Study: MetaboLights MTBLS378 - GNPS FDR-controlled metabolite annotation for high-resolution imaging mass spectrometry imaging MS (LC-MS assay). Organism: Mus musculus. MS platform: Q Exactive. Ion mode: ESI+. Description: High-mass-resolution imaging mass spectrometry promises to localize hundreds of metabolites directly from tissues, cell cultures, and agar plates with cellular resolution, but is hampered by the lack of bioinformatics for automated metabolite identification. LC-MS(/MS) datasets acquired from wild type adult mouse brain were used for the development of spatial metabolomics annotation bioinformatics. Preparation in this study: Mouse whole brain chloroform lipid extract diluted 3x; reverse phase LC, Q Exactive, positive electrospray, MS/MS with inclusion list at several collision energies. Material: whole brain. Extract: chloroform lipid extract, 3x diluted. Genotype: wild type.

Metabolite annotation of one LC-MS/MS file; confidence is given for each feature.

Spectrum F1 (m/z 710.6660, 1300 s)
341.3051   100 "C21H41O3+"
409.3678   98 "C26H49O3+"
675.6292   96 "C44H83O4+ (loss of H2O + NH3)"
313.2739   28 "C19H37O3+"
437.3994   21 "C28H53O3+"
411.3836   10 "C26H51O3+"
383.3516   10 "C24H47O3+"
339.2897   9 "C21H39O3+"
367.3208   7 "C23H43O3+"
423.3848   5 "C27H51O3+"
Which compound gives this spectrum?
Level 3: DG 18:0_23:1 | C44H84O5 | [M+NH4]+.

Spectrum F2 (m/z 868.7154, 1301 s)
395.3521   100 "C25H47O3+"
367.3208   60 "C23H43O3+"
423.3839   41 "C27H51O3+"
474.3706   28 "C26H53NO4P+"
502.4035   17 "C28H57NO4P+"
446.3386   12 "C24H49NO4P+"
727.6974   12 "C49H91O3+ (loss of C2H8NO4P)"
184.0735   12
683.5991   9
207.9991   7
Identity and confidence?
Composition C51H99NO7P+; not identified further.

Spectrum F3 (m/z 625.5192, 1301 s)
625.5188   100 "C41H69O4+ precursor"
339.2894   89 "C21H39O3+"
203.1795   13 "C15H23+"
95.0863   11 "C7H11+"
81.0706   10 "C6H9+"
265.2528   8 "C18H33O+"
72.0347   8
83.0865   7 "C6H11+"
121.1017   7 "C9H13+"
133.1016   6 "C10H13+"
What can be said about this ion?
Ion C41H69O4+, likely [M+H-H2O]+ of C41H70O5; structure open.

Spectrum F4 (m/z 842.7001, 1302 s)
423.3834   100 "C27H51O3+"
184.0735   65
395.3518   40 "C25H47O3+"
451.4144   32 "C29H55O3+"
420.3240   29 "C22H47NO4P+"
369.3367   18 "C23H45O3+"
367.3210   17 "C23H43O3+"
701.6830   16 "C47H89O3+ (loss of C2H8NO4P)"
448.3544   12 "C24H51NO4P+"
657.5767   12
Which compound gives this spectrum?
Composition C49H97NO7P+; not identified further.

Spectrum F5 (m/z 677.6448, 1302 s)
409.3677   100 "C26H49O3+"
659.6345   30 "C44H83O3+ (loss of H2O)"
97.1017   17 "C7H13+"
677.6370   14 "C44H85O4+ precursor"
83.0863   13 "C6H11+"
111.1172   13 "C8H15+"
95.0862   10 "C7H11+"
335.3310   9 "C23H43O+"
69.0708   8 "C5H9+"
57.0709   7 "C4H9+"
Identity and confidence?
Composition C44H85O4+; not identified further. Class: Glycerolipids.

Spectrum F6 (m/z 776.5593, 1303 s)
184.0734   100
385.2739   72 "C25H37O3+"
392.2924   21 "C20H43NO4P+"
283.2818   17
311.3138   16
368.3215   13
396.3547   13
282.2791   12 "C18H36NO+"
310.3112   11 "C20H40NO+"
397.3586   10
What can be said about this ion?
Composition C45H79NO7P+; not identified further.

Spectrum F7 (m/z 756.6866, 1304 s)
389.3051   100 "C25H41O3+"
310.3105   22 "C20H40NO+"
282.2792   20 "C18H36NO+"
367.3211   16 "C23H43O3+"
350.3775   5 "C24H48N+"
390.2769   5
338.3407   2
95.0863   2
81.0706   2
121.1017   1
Identity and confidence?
Precursor ion composition C49H90NO4+; no structure assigned.

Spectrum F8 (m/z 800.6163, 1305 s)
184.0735   100
71.0272   18
364.3572   13 "C24H46NO+"
368.3238   12
365.3605   12
309.2986   11
367.3204   11 "C23H43O3+"
308.2951   10 "C20H38NO+"
340.2930   9
336.3269   9 "C22H42NO+"
Which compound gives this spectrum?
Composition C45H87NO8P+; not identified further.

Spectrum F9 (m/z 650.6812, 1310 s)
296.3314   100 "C20H42N+"
632.6713   85 "C43H86NO+ (loss of H2O)"
650.6836   82 "C43H88NO2+ precursor"
314.3419   33 "C20H44NO+"
354.3729   24 "C23H48NO+"
355.0729   15
239.0957   13
359.0251   7
296.3640   4
429.0905   4
What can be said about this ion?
Ion C43H88NO2+, likely [M+H]+ of C43H87NO2; structure open.

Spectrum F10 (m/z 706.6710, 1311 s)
423.3835   100 "C27H51O3+"
395.3522   48 "C25H47O3+"
367.3208   46 "C23H43O3+"
184.0734   23
339.2889   13 "C21H39O3+"
266.2844   12 "C18H36N+"
294.3147   5 "C20H40N+"
322.3470   4
607.3942   2
663.4490   1
What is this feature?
Composition C45H88NO4+; not identified further. Class: Glycerolipids.

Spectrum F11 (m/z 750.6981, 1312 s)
367.3209   100 "C23H43O3+"
423.3835   91 "C27H51O3+"
715.6599   69 "C47H87O4+ (loss of H2O + NH3)"
395.3524   24 "C25H47O3+"
339.2890   18 "C21H39O3+"
467.3889   15
451.4142   15 "C29H55O3+"
411.3291   9
87.0924   8
439.3606   8
Best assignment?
diacylglycerol; DG 20:1_24:1; C47H88O5; [M+NH4]+. Double-bond positions are not determined.

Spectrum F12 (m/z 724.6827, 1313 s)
423.3835   100 "C27H51O3+"
341.3053   98 "C21H41O3+"
689.6448   92 "C45H85O4+ (loss of H2O + NH3)"
313.2739   31 "C19H37O3+"
451.4149   31 "C29H55O3+"
395.3524   12 "C25H47O3+"
369.3363   11 "C23H45O3+"
367.3209   10 "C23H43O3+"
397.3680   8 "C25H49O3+"
626.5215   6
Annotation?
diacylglycerol; DG 18:0_24:1; C45H86O5; [M+NH4]+.

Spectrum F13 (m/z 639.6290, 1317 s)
369.3365   100 "C23H45O3+"
397.3679   61 "C25H49O3+"
621.6184   60 "C41H81O3+ (loss of H2O)"
313.2738   55 "C19H37O3+"
71.0864   32 "C5H11+"
57.0708   29 "C4H9+"
85.1019   26 "C6H13+"
57.0345   14 "C3H5O+"
75.0449   11 "C3H7O2+"
341.3052   9 "C21H41O3+"
Identity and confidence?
Composition C41H83O4+; not identified further.

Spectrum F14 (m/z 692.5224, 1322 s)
577.5189   100
674.6555   14
184.0740   11
339.2907   10 "C21H39O3+"
424.3869   6
340.2921   5
423.3835   4 "C27H51O3+"
97.1018   4 "C7H13+"
422.3727   4
57.0706   4
What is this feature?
Composition C37H75NO8P+; not identified further.

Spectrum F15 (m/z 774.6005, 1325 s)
282.2793   100 "C18H36NO+"
310.3105   73 "C20H40NO+"
395.3521   70 "C25H47O3+"
184.0736   68
367.3210   54 "C23H43O3+"
633.5806   9 "C41H77O4+ (loss of C2H8NO4P)"
339.2910   6 "C21H39O3+"
338.3427   4 "C22H44NO+"
385.2715   4
723.4763   2
Best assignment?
Composition C43H85NO8P+; not identified further.

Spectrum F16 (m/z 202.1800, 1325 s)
202.1803   100 "C11H24NO2+ precursor"
102.0917   46 "C5H12NO+ (loss of C6H12O)"
113.9641   23
141.9589   18
136.9537   14
144.1383   6 "C8H18NO+ (loss of C3H6O)"
86.0969   5 "C5H12N+ (loss of C6H12O2)"
118.9431   5
123.0578   4
159.9695   4
Best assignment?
Composition C11H24NO2+; not identified further.
Chance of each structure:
  Cyclohexyl isovalerate, CC(C)CC(=O)OC1CCCCC1 as [M+NH4]+ 0.18
  4-Hydroxy-1-(2-hydroxyethyl)-2,2,6,6-tetramethylpiperidine, CC1(C)CC(O)CC(C)(C)N1CCO as [M+H]+ 0.04
  2-Hexenyl 2-methylbutyrate, CCCC=CCOC(=O)C(C)CC as [M+NH4]+ 0.03
  something else 0.75

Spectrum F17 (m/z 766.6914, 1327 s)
467.4102   100 "C29H55O4+"
521.4563   78 "C33H61O4+"
549.4888   43 "C35H65O4+"
493.4252   40 "C31H57O4+"
71.0620   35
495.4427   24 "C31H59O4+"
577.5198   23 "C37H69O4+ (loss of C10H23NO2)"
104.1075   22
605.5490   12 "C39H73O4+ (loss of C8H19NO2)"
76.0222   6
Identity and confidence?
Composition C47H92NO6+; not identified further.

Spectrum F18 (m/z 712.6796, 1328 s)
677.6454   100 "C44H85O4+ (loss of H2O + NH3)"
341.3054   78 "C21H41O3+"
411.3848   69 "C26H51O3+"
313.2739   60 "C19H37O3+"
439.4161   44 "C28H55O3+"
495.4421   8
467.4091   8
197.0817   8
239.0963   6
355.0721   6
What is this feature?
Fragments are those of a diacylglycerol. Mass fits DG 41:0, C44H86O5, as [M+NH4]+. Sum composition; the individual chains are not resolved.

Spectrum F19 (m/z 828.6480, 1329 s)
184.0735   100
339.2884   42 "C21H39O3+"
392.3900   38 "C26H50NO+"
264.2697   17 "C18H34N+"
630.6160   14
648.6255   7
364.3586   5 "C24H46NO+"
367.3240   5
308.2971   5
520.5890   5
What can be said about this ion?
Composition C47H91NO8P+; not identified further.

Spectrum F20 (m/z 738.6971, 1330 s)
339.2896   100 "C21H39O3+"
439.4150   80 "C28H55O3+"
703.6605   69 "C46H87O4+ (loss of H2O + NH3)"
367.3209   23 "C23H43O3+"
411.3832   21 "C26H51O3+"
425.3994   4 "C27H53O3+"
353.3052   4
184.0742   2
265.2530   1
293.2856   1
Annotation?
DG 18:1_25:0, C46H88O5, [M+NH4]+; diacylglycerol by its class-specific fragments.
